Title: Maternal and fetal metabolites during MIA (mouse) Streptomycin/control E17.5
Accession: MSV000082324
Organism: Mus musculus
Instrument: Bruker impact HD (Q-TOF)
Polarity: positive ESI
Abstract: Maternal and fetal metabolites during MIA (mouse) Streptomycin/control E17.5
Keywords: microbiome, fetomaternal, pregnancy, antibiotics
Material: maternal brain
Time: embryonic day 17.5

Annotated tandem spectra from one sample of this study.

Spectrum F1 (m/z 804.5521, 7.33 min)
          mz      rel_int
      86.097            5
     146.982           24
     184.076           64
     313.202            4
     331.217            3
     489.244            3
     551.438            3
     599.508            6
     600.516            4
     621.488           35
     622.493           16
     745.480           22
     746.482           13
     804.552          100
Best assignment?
The ion is C44H80NNaO8P+. Likely class: Glycerophospholipids.
Annotated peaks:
  804.552 C44H80NNaO8P+ precursor
  746.482 C40H70NNaO8P+ (C4H10 lost)
  745.480 C41H71NaO8P+ (C3H9N lost)
  599.508 C39H67O4+
  146.982 C2H5NaO4P+
  86.097 C5H12N+

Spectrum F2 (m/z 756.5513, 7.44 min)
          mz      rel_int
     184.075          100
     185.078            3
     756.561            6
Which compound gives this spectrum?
Ion C42H79NO8P+, likely [M+H]+ of C42H78NO8P; structure open. Likely class: Glycerophospholipids.
Annotated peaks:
  756.561 C42H79NO8P+ precursor
  184.075 C5H15NO4P+

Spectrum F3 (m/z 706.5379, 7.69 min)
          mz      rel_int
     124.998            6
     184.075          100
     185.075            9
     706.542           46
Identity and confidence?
Level 3: PC 30:0 | C38H76NO8P | [M+H]+.
Annotated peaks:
  706.542 C38H77NO8P+ precursor
  184.075 C5H15NO4P+

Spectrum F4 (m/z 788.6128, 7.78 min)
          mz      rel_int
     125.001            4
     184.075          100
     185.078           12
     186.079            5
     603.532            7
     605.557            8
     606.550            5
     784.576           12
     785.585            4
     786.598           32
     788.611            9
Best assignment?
Ion C44H87NO8P+, likely [M+H]+ of C44H86NO8P; structure open. Likely class: Glycerophospholipids.
Annotated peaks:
  606.550 C38H72NO4+
  184.075 C5H15NO4P+
  125.001 C2H6O4P+

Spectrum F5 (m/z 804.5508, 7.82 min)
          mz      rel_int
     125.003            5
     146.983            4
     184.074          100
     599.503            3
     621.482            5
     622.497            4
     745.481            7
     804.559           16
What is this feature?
[M+H]+ of PC 38:7, C46H78NO8P.
Annotated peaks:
  804.559 C46H79NO8P+ precursor
  745.481 C43H70O8P+ (C3H9N lost)
  184.074 C5H15NO4P+

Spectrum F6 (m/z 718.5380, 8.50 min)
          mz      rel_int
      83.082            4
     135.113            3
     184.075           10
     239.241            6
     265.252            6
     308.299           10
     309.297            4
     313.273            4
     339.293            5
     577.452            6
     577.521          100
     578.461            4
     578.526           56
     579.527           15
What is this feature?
The ion is C39H77NO8P+. Likely class: Glycerophospholipids.
Annotated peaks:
  577.521 C37H69O4+
  339.293 C21H39O3+
  184.075 C5H15NO4P+

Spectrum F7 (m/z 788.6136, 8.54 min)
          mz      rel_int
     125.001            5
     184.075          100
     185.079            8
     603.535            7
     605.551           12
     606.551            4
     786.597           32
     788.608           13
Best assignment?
Ion C44H87NO8P+, likely [M+H]+ of C44H86NO8P; structure open.
Annotated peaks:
  606.551 C38H72NO4+
  605.551 C39H73O4+
  603.535 C39H71O4+
  184.075 C5H15NO4P+
  125.001 C2H6O4P+

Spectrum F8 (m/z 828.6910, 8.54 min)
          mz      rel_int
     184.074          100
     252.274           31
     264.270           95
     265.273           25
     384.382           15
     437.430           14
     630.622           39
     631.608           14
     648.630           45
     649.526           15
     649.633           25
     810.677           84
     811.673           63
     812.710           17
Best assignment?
[M+H]+ of PC O-40:2, C48H94NO7P (rule-based lipid annotation). Sum composition; the individual chains are not resolved.
Annotated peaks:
  810.677 C48H93NO6P+ (H2O lost)
  649.633 C46H81O+
  648.630 C42H82NO3+
  631.608 C42H79O3+
  630.622 C42H80NO2+
  264.270 C18H34N+
  184.074 C5H15NO4P+

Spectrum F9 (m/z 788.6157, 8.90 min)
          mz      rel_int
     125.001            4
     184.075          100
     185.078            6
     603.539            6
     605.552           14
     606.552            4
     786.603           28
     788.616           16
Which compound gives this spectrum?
Fragments are those of a phosphatidylcholine. Mass fits PC 36:1, C44H86NO8P, as [M+H]+.
Annotated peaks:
  788.616 C44H87NO8P+ precursor
  606.552 C38H72NO4+
  605.552 C39H73O4+
  603.539 C39H71O4+
  184.075 C5H15NO4P+

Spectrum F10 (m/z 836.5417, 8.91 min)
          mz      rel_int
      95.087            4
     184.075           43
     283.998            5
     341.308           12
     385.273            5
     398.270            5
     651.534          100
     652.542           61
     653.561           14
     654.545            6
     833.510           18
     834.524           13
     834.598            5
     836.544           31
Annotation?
Level 3: PS 40:6 | C46H78NO10P | [M+H]+. Sum composition; the individual chains are not resolved.
Annotated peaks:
  836.544 C46H79NO10P+ precursor
  385.273 C18H42O6P+
  341.308 C21H41O3+
  283.998 C10H7NO7P+

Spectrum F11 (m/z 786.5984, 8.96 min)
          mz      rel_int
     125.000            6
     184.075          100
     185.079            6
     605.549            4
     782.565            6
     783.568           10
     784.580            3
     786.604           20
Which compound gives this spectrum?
The ion is C44H85NO8P+. Likely class: Glycerophospholipids.
Annotated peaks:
  786.604 C44H85NO8P+ precursor
  184.075 C5H15NO4P+
  125.000 C2H6O4P+

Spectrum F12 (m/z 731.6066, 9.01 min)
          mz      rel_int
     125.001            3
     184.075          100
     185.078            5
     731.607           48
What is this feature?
The ion is C41H84N2O6P+. Likely class: Sphingolipids.
Annotated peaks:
  731.607 C41H84N2O6P+ precursor
  184.075 C5H15NO4P+

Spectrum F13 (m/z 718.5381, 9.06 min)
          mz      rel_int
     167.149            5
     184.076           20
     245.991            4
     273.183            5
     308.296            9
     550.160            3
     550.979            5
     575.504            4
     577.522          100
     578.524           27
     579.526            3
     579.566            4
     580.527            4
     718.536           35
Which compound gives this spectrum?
The ion is C39H77NO8P+. Likely class: Glycerophospholipids.
Annotated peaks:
  718.536 C39H77NO8P+ precursor
  577.522 C37H69O4+
  575.504 C37H67O4+
  308.296 C20H38NO+
  184.076 C12H10NO+

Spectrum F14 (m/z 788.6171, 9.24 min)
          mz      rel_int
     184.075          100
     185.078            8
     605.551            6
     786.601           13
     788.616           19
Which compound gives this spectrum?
Fragments are those of a phosphatidylcholine. Mass fits PC 36:1, C44H86NO8P, as [M+H]+. Only the total of carbons and double bonds is known.
Annotated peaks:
  788.616 C44H87NO8P+ precursor
  605.551 C39H73O4+
  184.075 C5H15NO4P+

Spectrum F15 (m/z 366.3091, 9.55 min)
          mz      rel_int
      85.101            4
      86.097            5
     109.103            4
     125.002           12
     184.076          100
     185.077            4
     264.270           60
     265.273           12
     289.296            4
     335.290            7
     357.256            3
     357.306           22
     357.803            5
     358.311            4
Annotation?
No annotation.

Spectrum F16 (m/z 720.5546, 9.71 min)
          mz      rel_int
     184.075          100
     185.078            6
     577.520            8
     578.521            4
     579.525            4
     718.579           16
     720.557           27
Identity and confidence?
[M+H]+ of PC 31:0, C39H78NO8P (rule-based lipid annotation).
Annotated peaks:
  720.557 C39H79NO8P+ precursor
  577.520 C37H69O4+
  184.075 C5H15NO4P+

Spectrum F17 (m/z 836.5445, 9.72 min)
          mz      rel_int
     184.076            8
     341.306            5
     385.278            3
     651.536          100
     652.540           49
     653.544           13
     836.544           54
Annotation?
Level 3: PS 40:6 | C46H78NO10P | [M+H]+. Sum composition; the individual chains are not resolved.
Annotated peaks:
  836.544 C46H79NO10P+ precursor
  341.306 C21H41O3+

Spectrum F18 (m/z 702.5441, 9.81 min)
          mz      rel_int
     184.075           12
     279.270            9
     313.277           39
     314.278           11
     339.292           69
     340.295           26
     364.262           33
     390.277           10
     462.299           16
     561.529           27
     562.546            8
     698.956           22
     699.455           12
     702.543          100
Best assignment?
The ion is C39H77NO7P+. Likely class: Glycerophospholipids.
Annotated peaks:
  702.543 C39H77NO7P+ precursor
  561.529 C37H69O3+
  462.299 C23H45NO6P+
  390.277 C20H41NO4P+
  364.262 C18H39NO4P+
  339.292 C21H39O3+
  313.277 C19H37O3+
  279.270 C19H35O+
  184.075 C5H15NO4P+

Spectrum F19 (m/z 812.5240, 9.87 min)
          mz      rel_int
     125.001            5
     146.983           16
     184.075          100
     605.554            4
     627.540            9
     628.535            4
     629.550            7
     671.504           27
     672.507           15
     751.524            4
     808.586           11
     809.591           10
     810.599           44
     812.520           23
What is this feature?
The ion is C47H75NO8P+. Likely class: Glycerophospholipids.
Annotated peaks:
  812.520 C47H75NO8P+ precursor
  628.535 C40H70NO4+
  627.540 C41H71O4+
  125.001 C2H6O4P+

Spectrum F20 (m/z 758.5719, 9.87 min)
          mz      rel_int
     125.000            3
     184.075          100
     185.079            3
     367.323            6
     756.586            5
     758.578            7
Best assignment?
phosphatidylcholine; PC 34:2; C42H80NO8P; [M+H]+.
Annotated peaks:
  758.578 C42H81NO8P+ precursor
  367.323 C23H43O3+
  184.075 C5H15NO4P+

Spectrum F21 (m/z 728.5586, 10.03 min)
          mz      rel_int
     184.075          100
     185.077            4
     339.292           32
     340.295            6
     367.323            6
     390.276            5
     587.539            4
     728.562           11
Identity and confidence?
The ion is C41H79NO7P+. Likely class: Glycerophospholipids.
Annotated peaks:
  728.562 C41H79NO7P+ precursor
  390.276 C20H41NO4P+
  367.323 C23H43O3+
  339.292 C21H39O3+
  184.075 C5H15NO4P+

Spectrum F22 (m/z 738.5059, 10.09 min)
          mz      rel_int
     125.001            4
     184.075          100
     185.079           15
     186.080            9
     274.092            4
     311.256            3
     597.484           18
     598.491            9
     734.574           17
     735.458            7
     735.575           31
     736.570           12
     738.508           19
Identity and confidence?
The ion is C41H73NO8P+. Likely class: Glycerophospholipids.
Annotated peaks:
  738.508 C41H73NO8P+ precursor
  184.075 C5H15NO4P+
  125.001 C2H6O4P+

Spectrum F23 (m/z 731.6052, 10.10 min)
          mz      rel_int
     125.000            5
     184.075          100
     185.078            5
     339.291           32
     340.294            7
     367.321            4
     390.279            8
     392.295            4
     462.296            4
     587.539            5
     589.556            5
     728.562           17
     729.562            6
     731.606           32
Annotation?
SM 36:1;O2, C41H83N2O6P, [M+H]+; sphingomyelin by its class-specific fragments. Sum composition; the individual chains are not resolved.
Annotated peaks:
  731.606 C41H84N2O6P+ precursor
  367.321 C23H43O3+
  339.291 C21H39O3+
  184.075 C5H15NO4P+
  125.000 C2H6O4P+

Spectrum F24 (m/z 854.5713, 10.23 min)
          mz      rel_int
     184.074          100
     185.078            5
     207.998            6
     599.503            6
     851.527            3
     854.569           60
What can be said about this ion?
Level 3: PC 42:10 | C50H80NO8P | [M+H]+.
Annotated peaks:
  854.569 C50H81NO8P+ precursor
  599.503 C39H67O4+
  184.074 C5H15NO4P+

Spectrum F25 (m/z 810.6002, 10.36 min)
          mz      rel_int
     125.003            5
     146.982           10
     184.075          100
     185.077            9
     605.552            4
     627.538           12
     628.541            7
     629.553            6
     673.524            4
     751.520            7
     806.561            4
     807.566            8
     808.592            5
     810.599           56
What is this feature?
Unknown.

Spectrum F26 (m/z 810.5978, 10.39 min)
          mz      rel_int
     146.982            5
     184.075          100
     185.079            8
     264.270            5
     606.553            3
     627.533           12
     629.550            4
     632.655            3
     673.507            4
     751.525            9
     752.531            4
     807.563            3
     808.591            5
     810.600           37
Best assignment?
Ion C46H85NO8P+, likely [M+H]+ of C46H84NO8P; structure open. Likely class: Glycerophospholipids.
Annotated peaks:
  810.600 C46H85NO8P+ precursor
  629.550 C41H73O4+
  264.270 C18H34N+
  184.075 C5H15NO4P+

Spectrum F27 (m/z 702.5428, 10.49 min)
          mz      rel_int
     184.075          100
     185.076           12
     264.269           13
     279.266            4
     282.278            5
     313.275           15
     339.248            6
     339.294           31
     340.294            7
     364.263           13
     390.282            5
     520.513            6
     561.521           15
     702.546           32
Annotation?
The ion is C39H77NO7P+.
Annotated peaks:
  702.546 C39H77NO7P+ precursor
  520.513 C34H66NO2+
  339.294 C24H37N+•
  313.275 C19H37O3+
  264.269 C18H34N+

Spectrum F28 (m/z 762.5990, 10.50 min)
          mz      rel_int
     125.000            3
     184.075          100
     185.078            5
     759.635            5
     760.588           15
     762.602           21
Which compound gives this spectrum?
Lipid: PC 34:0 (C42H84NO8P, [M+H]+). Sum composition; the individual chains are not resolved.
Annotated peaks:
  762.602 C42H85NO8P+ precursor
  184.075 C5H15NO4P+

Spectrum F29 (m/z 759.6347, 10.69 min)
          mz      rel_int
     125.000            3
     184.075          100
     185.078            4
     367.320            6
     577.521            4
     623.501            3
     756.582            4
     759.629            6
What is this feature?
Ion C43H88N2O6P+, likely [M+H]+ of C43H87N2O6P; structure open. Likely class: Sphingolipids.
Annotated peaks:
  367.320 C23H43O3+
  184.075 C5H15NO4P+

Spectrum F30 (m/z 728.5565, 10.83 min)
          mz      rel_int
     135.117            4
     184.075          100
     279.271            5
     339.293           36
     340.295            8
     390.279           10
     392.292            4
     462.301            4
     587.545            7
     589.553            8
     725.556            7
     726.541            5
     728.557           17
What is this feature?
The ion is C41H79NO7P+. Likely class: Glycerophospholipids.
Annotated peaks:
  728.557 C41H79NO7P+ precursor
  587.545 C39H71O3+
  462.301 C23H45NO6P+
  392.292 C20H43NO4P+
  339.293 C21H39O3+
  279.271 C19H35O+
  184.075 C5H15NO4P+
